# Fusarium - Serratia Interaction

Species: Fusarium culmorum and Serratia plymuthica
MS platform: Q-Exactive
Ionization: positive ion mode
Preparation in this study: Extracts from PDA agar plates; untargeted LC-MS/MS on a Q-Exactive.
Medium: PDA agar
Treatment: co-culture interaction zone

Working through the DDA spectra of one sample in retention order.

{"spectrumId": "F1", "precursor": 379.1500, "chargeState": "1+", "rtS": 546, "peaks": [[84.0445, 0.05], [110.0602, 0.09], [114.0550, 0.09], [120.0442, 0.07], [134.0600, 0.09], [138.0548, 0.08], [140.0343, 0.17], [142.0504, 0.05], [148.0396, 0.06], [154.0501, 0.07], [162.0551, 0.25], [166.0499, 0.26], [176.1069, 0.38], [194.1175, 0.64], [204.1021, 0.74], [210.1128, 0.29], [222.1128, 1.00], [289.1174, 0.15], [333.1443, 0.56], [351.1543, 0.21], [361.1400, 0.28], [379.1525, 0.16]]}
The ion is C18H23N2O7+.
Assigned peaks: 84.0445: C4H6NO+; 110.0602: C6H8NO+; 114.0550: C5H8NO2+; 120.0442: C7H6NO+; 134.0600: C8H8NO+; 138.0548: C7H8NO2+; 140.0343: C6H6NO3+; 142.0504: C6H8NO3+; 148.0396: C8H6NO2+; 154.0501: C7H8NO3+; 162.0551: C9H8NO2+; 166.0499: C8H8NO3+; 176.1069: C11H14NO+; 194.1175: C11H16NO2+; 204.1021: C12H14NO2+; 210.1128: C11H16NO3+; 222.1128: C12H16NO3+; 289.1174: C15H17N2O4+ (C3H6O3 lost); 333.1443: C17H21N2O5+ (CH2O2 lost); 351.1543: C17H23N2O6+ (CO lost); 361.1400: C18H21N2O6+ (H2O lost); 379.1525: precursor

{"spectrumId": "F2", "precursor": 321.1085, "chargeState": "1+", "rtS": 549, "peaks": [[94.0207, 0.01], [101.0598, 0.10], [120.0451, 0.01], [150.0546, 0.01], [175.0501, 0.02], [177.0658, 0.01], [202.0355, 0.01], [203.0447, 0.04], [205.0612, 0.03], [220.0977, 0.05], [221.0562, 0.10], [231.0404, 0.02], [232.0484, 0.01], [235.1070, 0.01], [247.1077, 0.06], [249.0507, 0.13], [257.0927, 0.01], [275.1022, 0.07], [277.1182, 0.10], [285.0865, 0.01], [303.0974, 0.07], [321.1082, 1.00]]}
Ion C15H17N2O6+, likely [M+H]+ of C15H16N2O6; structure open. Likely class: Pyridines and derivatives.
Assigned peaks: 101.0598: C5H9O2+; 120.0451: C7H6NO+; 150.0546: C8H8NO2+; 175.0501: C9H7N2O2+; 177.0658: C9H9N2O2+; 202.0355: C7H8NO6+; 203.0447: C10H7N2O3+; 205.0612: C10H9N2O3+; 220.0977: C12H14NO3+; 221.0562: C10H9N2O4+; 231.0404: C11H7N2O4+ (C4H10O2 lost); 235.1070: C12H15N2O3+ (C3H2O3 lost); 247.1077: C13H15N2O3+ (C2H2O3 lost); 249.0507: C11H9N2O5+ (C4H8O lost); 257.0927: C14H13N2O3+ (CH2O2 + H2O lost); 275.1022: C14H15N2O4+ (CH2O2 lost); 277.1182: C14H17N2O4+ (CO2 lost); 285.0865: C15H13N2O4+ (2 H2O lost); 303.0974: C15H15N2O5+ (H2O lost); 321.1082: precursor

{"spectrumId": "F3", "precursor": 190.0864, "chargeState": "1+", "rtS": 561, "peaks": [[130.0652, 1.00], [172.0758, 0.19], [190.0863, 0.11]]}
Ion C11H12NO2+, likely [M+H]+ of C11H11NO2; structure open.
Chance of each structure for C11H11NO2 [M+H]+: Indole-3-propionic acid, O=C(O)CCc1c[nH]c2ccccc12, p=30%; 2-(1,2-dihydroquinolin-2-yl)acetic acid, O=C(O)CC1C=Cc2ccccc2N1, p=3%; none of these, p=67%
Assigned peaks: 130.0652: C9H8N+ (C2H4O2 lost); 172.0758: C11H10NO+ (H2O lost); 190.0863: precursor

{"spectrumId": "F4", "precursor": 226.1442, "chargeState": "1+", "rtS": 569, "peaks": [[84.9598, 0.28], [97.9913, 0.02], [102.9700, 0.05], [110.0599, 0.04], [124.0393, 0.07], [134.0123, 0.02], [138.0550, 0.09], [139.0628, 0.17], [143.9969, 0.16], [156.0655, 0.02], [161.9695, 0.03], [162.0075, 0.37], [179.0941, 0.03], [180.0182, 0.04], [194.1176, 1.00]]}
Ion C12H20NO3+, likely [M+H]+ of C12H19NO3; structure open.
Assigned peaks: 124.0393: C6H6NO2+; 138.0550: C7H8NO2+ (C5H12O lost); 139.0628: C7H9NO2+•; 194.1176: C11H16NO2+ (CH4O lost)

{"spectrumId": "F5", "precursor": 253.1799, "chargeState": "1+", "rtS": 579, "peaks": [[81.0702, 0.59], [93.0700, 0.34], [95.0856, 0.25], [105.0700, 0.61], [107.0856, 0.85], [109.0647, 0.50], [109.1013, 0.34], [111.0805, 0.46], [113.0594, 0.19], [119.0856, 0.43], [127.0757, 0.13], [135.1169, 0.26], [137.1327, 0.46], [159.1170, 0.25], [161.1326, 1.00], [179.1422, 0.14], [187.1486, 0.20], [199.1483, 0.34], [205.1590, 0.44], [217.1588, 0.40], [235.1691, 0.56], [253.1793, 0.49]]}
The ion is C15H25O3+.
Assigned peaks: 81.0702: C6H9+; 93.0700: C7H9+; 95.0856: C7H11+; 105.0700: C8H9+; 107.0856: C8H11+; 109.0647: C7H9O+; 109.1013: C8H13+; 111.0805: C7H11O+; 113.0594: C6H9O2+; 119.0856: C9H11+; 127.0757: C7H11O2+; 135.1169: C10H15+; 137.1327: C10H17+; 159.1170: C12H15+ (C3H10O3 lost); 161.1326: C12H17+ (C3H8O3 lost); 187.1486: C14H19+ (CH6O3 lost); 199.1483: C15H19+ (3 H2O lost); 205.1590: C14H21O+ (CH4O2 lost); 217.1588: C15H21O+ (2 H2O lost); 235.1691: C15H23O2+ (H2O lost); 253.1793: precursor

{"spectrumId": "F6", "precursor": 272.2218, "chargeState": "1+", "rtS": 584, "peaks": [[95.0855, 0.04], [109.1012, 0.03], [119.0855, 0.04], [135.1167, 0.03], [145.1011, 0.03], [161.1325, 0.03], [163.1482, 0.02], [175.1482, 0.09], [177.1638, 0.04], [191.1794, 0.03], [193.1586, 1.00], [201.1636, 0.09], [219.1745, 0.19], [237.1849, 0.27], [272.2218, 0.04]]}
The ion is C15H30NO3+.
Assigned peaks: 95.0855: C7H11+; 175.1482: C13H19+ (C2H11NO3 lost); 193.1586: C13H21O+ (C2H9NO2 lost); 201.1636: C15H21+ (H9NO3 lost); 219.1745: C15H23O+ (2 H2O + NH3 lost); 237.1849: C15H25O2+ (H2O + NH3 lost); 272.2218: precursor

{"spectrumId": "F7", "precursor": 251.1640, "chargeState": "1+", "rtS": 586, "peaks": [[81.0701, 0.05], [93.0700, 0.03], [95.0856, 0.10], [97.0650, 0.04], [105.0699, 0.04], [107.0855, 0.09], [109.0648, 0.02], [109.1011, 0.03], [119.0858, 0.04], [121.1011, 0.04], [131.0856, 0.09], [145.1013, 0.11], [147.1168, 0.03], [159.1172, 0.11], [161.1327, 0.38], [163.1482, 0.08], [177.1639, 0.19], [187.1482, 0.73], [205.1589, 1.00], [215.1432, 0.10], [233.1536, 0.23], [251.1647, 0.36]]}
The ion is C15H23O3+.
Assigned peaks: 81.0701: C6H9+; 95.0856: C7H11+; 107.0855: C8H11+; 131.0856: C10H11+; 145.1013: C11H13+; 159.1172: C12H15+ (C3H8O3 lost); 161.1327: C12H17+ (C3H6O3 lost); 163.1482: C12H19+ (C3H4O3 lost); 177.1639: C13H21+ (C2H2O3 lost); 187.1482: C14H19+ (CH2O2 + H2O lost); 205.1589: C14H21O+ (CH2O2 lost); 215.1432: C15H19O+ (2 H2O lost); 233.1536: C15H21O2+ (H2O lost); 251.1647: precursor

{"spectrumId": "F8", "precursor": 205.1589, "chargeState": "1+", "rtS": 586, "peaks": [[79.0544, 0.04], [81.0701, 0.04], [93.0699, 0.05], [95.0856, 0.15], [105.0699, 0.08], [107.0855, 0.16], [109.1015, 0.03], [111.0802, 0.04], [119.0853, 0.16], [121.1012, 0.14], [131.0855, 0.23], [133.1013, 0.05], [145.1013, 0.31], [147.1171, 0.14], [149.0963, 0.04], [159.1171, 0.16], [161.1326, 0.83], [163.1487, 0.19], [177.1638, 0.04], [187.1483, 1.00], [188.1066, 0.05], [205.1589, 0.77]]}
The ion is C14H21O+.
Assigned peaks: 93.0699: C7H9+; 95.0856: C7H11+; 105.0699: C8H9+; 107.0855: C8H11+ (C6H10O lost); 111.0802: C7H11O+ (C7H10 lost); 119.0853: C9H11+ (C5H10O lost); 121.1012: C9H13+ (C5H8O lost); 131.0855: C10H11+ (C4H10O lost); 133.1013: C10H13+ (C4H8O lost); 145.1013: C11H13+ (C3H8O lost); 147.1171: C11H15+ (C3H6O lost); 159.1171: C12H15+ (C2H6O lost); 161.1326: C12H17+ (C2H4O lost); 163.1487: C12H19+ (C2H2O lost); 177.1638: C13H21+ (CO lost); 187.1483: C14H19+ (H2O lost); 205.1589: precursor

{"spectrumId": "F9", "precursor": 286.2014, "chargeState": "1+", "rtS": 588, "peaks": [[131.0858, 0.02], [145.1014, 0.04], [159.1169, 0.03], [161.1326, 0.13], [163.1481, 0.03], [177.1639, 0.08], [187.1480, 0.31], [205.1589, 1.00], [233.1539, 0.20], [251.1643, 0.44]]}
The ion is C15H28NO4+.
Assigned peaks: 145.1014: C11H13+; 161.1326: C12H17+; 177.1639: C13H21+; 187.1480: C14H19+ (CH9NO4 lost); 205.1589: C14H21O+ (CH7NO3 lost); 233.1539: C15H21O2+ (2 H2O + NH3 lost); 251.1643: C15H23O3+ (H2O + NH3 lost)

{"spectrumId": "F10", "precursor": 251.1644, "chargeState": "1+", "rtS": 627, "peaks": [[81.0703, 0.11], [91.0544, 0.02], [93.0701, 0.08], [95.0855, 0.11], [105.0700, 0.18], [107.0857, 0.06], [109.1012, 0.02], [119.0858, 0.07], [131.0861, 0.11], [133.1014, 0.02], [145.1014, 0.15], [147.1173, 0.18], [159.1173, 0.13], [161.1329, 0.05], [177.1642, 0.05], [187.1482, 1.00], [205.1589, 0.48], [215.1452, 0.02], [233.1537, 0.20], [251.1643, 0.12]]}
Ion C15H23O3+, likely [M+H]+ of C15H22O3; structure open.
Assigned peaks: 81.0703: C6H9+; 93.0701: C7H9+; 95.0855: C7H11+; 105.0700: C8H9+; 107.0857: C8H11+; 119.0858: C9H11+; 131.0861: C10H11+; 145.1014: C11H13+; 147.1173: C11H15+; 159.1173: C12H15+ (C3H8O3 lost); 161.1329: C12H17+ (C3H6O3 lost); 177.1642: C13H21+ (C2H2O3 lost); 187.1482: C14H19+ (CH2O2 + H2O lost); 205.1589: C14H21O+ (CH2O2 lost); 233.1537: C15H21O2+ (H2O lost); 251.1643: precursor

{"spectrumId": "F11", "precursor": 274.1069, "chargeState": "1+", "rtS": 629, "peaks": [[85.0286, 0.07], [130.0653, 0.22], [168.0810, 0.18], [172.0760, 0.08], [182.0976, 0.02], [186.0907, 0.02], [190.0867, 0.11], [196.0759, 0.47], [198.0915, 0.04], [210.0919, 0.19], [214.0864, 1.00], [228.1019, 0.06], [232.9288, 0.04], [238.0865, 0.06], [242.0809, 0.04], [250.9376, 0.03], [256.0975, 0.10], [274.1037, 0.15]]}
Ion C15H16NO4+, likely [M+H]+ of C15H15NO4; structure open.
Assigned peaks: 85.0286: C4H5O2+; 130.0653: C9H8N+; 168.0810: C12H10N+; 172.0760: C11H10NO+; 190.0867: C11H12NO2+ (C4H4O2 lost); 196.0759: C13H10NO+ (C2H6O3 lost); 210.0919: C14H12NO+ (CH2O2 + H2O lost); 214.0864: C13H12NO2+ (C2H4O2 lost); 228.1019: C14H14NO2+ (CH2O2 lost); 238.0865: C15H12NO2+ (2 H2O lost); 256.0975: C15H14NO3+ (H2O lost)

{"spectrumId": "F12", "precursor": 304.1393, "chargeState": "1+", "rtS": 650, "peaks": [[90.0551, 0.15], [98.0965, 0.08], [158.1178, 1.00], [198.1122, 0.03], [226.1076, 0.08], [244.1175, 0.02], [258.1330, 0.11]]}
The ion is C13H22NO7+. Likely class: Carboxylic acids and derivatives.
Assigned peaks: 90.0551: C3H8NO2+; 98.0965: C6H12N+; 158.1178: C8H16NO2+; 226.1076: C11H16NO4+ (C2H6O3 lost); 258.1330: C12H20NO5+ (CH2O2 lost)

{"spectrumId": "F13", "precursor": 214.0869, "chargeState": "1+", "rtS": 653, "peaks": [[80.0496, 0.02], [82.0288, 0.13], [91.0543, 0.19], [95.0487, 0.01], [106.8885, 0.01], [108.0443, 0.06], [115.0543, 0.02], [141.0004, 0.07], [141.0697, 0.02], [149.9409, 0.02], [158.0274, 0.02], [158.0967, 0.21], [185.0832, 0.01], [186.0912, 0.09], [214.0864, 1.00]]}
Tentative composition C13H12NO2+.
Assigned peaks: 80.0496: C5H6N+; 82.0288: C4H4NO+; 91.0543: C7H7+; 95.0487: C6H7O+; 108.0443: C6H6NO+; 115.0543: C9H7+ (C4H5NO2 lost); 141.0697: C11H9+ (C2H3NO2 lost); 158.0967: C11H12N+ (C2O2 lost); 186.0912: C12H12NO+ (CO lost); 214.0864: precursor

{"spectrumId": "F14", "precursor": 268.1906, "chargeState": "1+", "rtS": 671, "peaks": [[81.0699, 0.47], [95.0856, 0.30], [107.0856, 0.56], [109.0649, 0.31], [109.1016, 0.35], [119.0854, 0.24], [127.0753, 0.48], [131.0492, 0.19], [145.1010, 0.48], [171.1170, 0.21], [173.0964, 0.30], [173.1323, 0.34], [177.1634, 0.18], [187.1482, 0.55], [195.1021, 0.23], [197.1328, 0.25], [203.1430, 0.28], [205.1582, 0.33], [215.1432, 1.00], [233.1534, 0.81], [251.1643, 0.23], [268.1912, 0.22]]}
Ion C15H26NO3+, likely [M+NH4]+ of C15H22O3; structure open.
Assigned peaks: 81.0699: C6H9+; 95.0856: C7H11+; 107.0856: C8H11+; 109.0649: C7H9O+; 109.1016: C8H13+; 119.0854: C9H11+; 127.0753: C7H11O2+; 131.0492: C9H7O+; 145.1010: C11H13+; 171.1170: C13H15+ (C2H11NO3 lost); 173.0964: C12H13O+ (C3H13NO2 lost); 173.1323: C13H17+ (C2H9NO3 lost); 177.1634: C13H21+ (C2H5NO3 lost); 187.1482: C14H19+ (CH7NO3 lost); 195.1021: C11H15O3+ (C4H11N lost); 197.1328: C15H17+ (H9NO3 lost); 203.1430: C14H19O+ (CH7NO2 lost); 205.1582: C14H21O+ (CH5NO2 lost); 215.1432: C15H19O+ (2 H2O + NH3 lost); 233.1534: C15H21O2+ (H2O + NH3 lost); 251.1643: C15H23O3+ (NH3 lost); 268.1912: precursor

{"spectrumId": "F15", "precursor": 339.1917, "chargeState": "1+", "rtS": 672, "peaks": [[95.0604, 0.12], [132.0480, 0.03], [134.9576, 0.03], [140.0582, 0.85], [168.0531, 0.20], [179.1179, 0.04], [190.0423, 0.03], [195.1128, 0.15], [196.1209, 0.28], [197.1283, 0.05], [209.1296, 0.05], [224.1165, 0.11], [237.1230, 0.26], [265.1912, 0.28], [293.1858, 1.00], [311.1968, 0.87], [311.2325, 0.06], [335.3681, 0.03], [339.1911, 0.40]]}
Ion C17H27N2O5+, likely [M+H]+ of C17H26N2O5; structure open. Likely class: Carboxylic acids and derivatives.
Assigned peaks: 95.0604: C5H7N2+; 140.0582: C6H8N2O2+•; 168.0531: C7H8N2O3+•; 179.1179: C10H15N2O+; 195.1128: C10H15N2O2+; 196.1209: C10H16N2O2+•; 197.1283: C10H17N2O2+; 209.1296: C11H17N2O2+; 224.1165: C11H16N2O3+•; 237.1230: C12H17N2O3+; 265.1912: C15H25N2O2+ (C2H2O3 lost); 293.1858: C16H25N2O3+ (CH2O2 lost); 311.1968: C16H27N2O4+ (CO lost); 339.1911: precursor

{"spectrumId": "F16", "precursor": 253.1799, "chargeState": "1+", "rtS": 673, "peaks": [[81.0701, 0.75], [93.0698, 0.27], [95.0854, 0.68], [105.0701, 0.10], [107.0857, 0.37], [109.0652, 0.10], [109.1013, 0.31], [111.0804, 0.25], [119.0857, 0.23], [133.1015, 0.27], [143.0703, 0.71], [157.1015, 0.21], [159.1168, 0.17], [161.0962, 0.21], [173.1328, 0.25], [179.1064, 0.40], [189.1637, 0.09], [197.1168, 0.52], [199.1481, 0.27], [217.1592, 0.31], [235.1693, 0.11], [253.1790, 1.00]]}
Ion C15H25O3+, likely [M+H]+ of C15H24O3; structure open.
Assigned peaks: 81.0701: C6H9+; 93.0698: C7H9+; 95.0854: C7H11+; 105.0701: C8H9+; 107.0857: C8H11+; 109.0652: C7H9O+; 109.1013: C8H13+; 111.0804: C7H11O+; 119.0857: C9H11+; 133.1015: C10H13+; 143.0703: C7H11O3+; 157.1015: C12H13+ (C3H12O3 lost); 159.1168: C12H15+ (C3H10O3 lost); 173.1328: C13H17+ (C2H8O3 lost); 179.1064: C11H15O2+ (C4H10O lost); 189.1637: C14H21+ (CH2O2 + H2O lost); 197.1168: C11H17O3+ (C4H8 lost); 199.1481: C15H19+ (3 H2O lost); 217.1592: C15H21O+ (2 H2O lost); 235.1693: C15H23O2+ (H2O lost); 253.1790: precursor

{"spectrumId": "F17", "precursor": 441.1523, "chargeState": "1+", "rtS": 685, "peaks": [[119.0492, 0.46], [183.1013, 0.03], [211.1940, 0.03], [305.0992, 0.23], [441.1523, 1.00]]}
The ion is C22H26NaO8+.
Chance of each structure for C22H26O8 [M+Na]+: Cc1ccccc1C(=O)Oc1ccc(CCOC2OC(CO)C(O)C(O)C2O)cc1, p=28%; Cc1ccc(C(=O)Oc2ccc(CCOC3OC(CO)C(O)C(O)C3O)cc2)cc1, p=4%; Cc1cccc(C(=O)Oc2ccc(CCOC3OC(CO)C(O)C(O)C3O)cc2)c1, p=3%; none of these, p=65%
Assigned peaks: 119.0492: C8H7O+; 183.1013: C10H15O3+; 305.0992: C14H18NaO6+; 441.1523: precursor

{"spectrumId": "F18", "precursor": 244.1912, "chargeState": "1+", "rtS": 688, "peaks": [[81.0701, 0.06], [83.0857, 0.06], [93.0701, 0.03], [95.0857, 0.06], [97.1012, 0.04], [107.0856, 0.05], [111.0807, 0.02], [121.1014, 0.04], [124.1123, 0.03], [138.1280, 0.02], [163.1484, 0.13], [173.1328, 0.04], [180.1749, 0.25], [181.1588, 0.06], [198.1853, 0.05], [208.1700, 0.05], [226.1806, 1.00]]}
Ion C13H26NO3+, likely [M+H]+ of C13H25NO3; structure open. Likely class: Fatty Acyls.
Chance of each structure for C13H25NO3 [M+H]+: 13-amino-13-oxotridecanoic acid, NC(=O)CCCCCCCCCCCC(=O)O (in silico), p=21%; none of these, p=79%
Assigned peaks: 81.0701: C6H9+; 83.0857: C6H11+; 95.0857: C7H11+; 97.1012: C7H13+; 107.0856: C8H11+; 121.1014: C9H13+; 163.1484: C12H19+ (CH7NO3 lost); 173.1328: C13H17+ (H9NO3 lost); 180.1749: C12H22N+ (CH2O2 + H2O lost); 181.1588: C12H21O+ (CH5NO2 lost); 198.1853: C12H24NO+ (CH2O2 lost); 208.1700: C13H22NO+ (2 H2O lost); 226.1806: C13H24NO2+ (H2O lost)

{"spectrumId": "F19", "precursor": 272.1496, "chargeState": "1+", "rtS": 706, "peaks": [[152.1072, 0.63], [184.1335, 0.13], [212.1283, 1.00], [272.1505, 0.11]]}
The ion is C13H22NO5+. Likely class: Carboxylic acids and derivatives.
Assigned peaks: 152.1072: C9H14NO+; 184.1335: C10H18NO2+ (C3H4O3 lost); 212.1283: C11H18NO3+ (C2H4O2 lost); 272.1505: precursor

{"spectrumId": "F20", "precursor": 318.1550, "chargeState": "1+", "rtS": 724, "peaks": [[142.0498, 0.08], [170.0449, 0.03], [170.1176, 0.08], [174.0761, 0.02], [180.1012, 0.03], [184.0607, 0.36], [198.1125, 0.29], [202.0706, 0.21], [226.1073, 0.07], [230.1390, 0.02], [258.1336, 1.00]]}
Ion C14H24NO7+, likely [M+H]+ of C14H23NO7; structure open. Likely class: Carboxylic acids and derivatives.
Assigned peaks: 142.0498: C6H8NO3+; 170.1176: C9H16NO2+; 184.0607: C8H10NO4+; 198.1125: C10H16NO3+; 202.0706: C8H12NO5+; 226.1073: C11H16NO4+ (C3H8O3 lost); 258.1336: C12H20NO5+ (C2H4O2 lost)

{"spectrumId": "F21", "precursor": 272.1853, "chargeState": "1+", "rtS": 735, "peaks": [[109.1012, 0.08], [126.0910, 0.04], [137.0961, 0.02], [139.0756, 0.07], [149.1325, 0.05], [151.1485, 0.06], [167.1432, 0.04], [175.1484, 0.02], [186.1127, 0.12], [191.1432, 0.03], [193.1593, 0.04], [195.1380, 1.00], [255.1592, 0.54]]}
The ion is C14H26NO4+.
Assigned peaks: 109.1012: C8H13+; 139.0756: C8H11O2+; 149.1325: C11H17+; 151.1485: C11H19+; 186.1127: C9H16NO3+ (C5H10O lost); 193.1593: C13H21O+ (CH5NO3 lost); 195.1380: C12H19O2+ (C2H7NO2 lost); 255.1592: C14H23O4+ (NH3 lost)

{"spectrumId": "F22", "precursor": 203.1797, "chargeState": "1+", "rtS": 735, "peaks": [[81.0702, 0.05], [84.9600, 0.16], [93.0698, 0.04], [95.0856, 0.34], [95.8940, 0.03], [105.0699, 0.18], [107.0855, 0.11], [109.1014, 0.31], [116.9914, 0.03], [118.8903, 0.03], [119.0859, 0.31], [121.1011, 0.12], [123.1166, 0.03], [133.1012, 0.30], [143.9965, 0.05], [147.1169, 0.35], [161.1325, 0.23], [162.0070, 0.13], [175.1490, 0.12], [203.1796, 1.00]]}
The ion is C15H23+.
Assigned peaks: 81.0702: C6H9+; 93.0698: C7H9+; 95.0856: C7H11+; 105.0699: C8H9+ (C7H14 lost); 107.0855: C8H11+ (C7H12 lost); 109.1014: C8H13+ (C7H10 lost); 119.0859: C9H11+ (C6H12 lost); 121.1011: C9H13+ (C6H10 lost); 123.1166: C9H15+ (C6H8 lost); 133.1012: C10H13+ (C5H10 lost); 147.1169: C11H15+ (C4H8 lost); 161.1325: C12H17+ (C3H6 lost); 175.1490: C13H19+ (C2H4 lost); 203.1796: precursor

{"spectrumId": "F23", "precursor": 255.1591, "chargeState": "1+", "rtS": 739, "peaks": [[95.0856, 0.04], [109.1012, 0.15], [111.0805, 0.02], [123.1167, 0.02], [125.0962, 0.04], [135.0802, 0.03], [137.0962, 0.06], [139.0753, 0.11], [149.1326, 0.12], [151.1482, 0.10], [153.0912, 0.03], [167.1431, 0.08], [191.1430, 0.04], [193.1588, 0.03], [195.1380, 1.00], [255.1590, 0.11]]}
The ion is C14H23O4+.
Assigned peaks: 109.1012: C8H13+; 125.0962: C8H13O+; 137.0962: C9H13O+; 139.0753: C8H11O2+; 149.1326: C11H17+; 151.1482: C11H19+; 167.1431: C11H19O+ (C3H4O3 lost); 195.1380: C12H19O2+ (C2H4O2 lost); 255.1590: precursor

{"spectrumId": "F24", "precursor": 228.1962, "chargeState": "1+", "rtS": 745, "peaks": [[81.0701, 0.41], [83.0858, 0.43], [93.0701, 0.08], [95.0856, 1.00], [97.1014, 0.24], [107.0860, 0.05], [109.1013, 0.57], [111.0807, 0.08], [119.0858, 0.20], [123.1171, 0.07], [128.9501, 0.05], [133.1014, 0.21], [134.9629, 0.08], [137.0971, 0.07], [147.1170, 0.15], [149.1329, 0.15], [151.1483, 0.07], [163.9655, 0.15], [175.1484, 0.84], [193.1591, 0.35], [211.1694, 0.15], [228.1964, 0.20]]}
The ion is C13H26NO2+. Likely class: Fatty Acyls.
Assigned peaks: 81.0701: C6H9+; 83.0858: C6H11+; 93.0701: C7H9+; 95.0856: C7H11+; 97.1014: C7H13+; 107.0860: C8H11+; 109.1013: C8H13+; 111.0807: C7H11O+; 119.0858: C9H11+; 123.1171: C9H15+; 133.1014: C10H13+ (C3H13NO2 lost); 147.1170: C11H15+ (C2H11NO2 lost); 149.1329: C11H17+ (C2H9NO2 lost); 151.1483: C11H19+ (C2H7NO2 lost); 175.1484: C13H19+ (2 H2O + NH3 lost); 193.1591: C13H21O+ (H2O + NH3 lost); 211.1694: C13H23O2+ (NH3 lost); 228.1964: precursor

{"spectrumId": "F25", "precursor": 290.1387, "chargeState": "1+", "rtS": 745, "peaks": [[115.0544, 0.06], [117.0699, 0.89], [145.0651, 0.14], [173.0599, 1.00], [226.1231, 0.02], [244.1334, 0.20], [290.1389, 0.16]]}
Ion C16H20NO4+, likely [M+H]+ of C16H19NO4; structure open. Likely class: Carboxylic acids and derivatives.
Chance of each structure for C16H19NO4 [M+H]+: Cc1c(C(=O)NC(C(=O)O)C(C)C)oc2c(C)cccc12, p=13%; Cc1cc2cc(C(=O)NC(C(=O)O)C(C)C)oc2cc1C, p=4%; CC(C)C(NC(=O)C1CCC(=O)c2ccccc21)C(=O)O, p=3%; none of these, p=80%
Assigned peaks: 115.0544: C9H7+; 117.0699: C9H9+; 145.0651: C10H9O+; 173.0599: C11H9O2+; 244.1334: C15H18NO2+ (CH2O2 lost); 290.1389: precursor
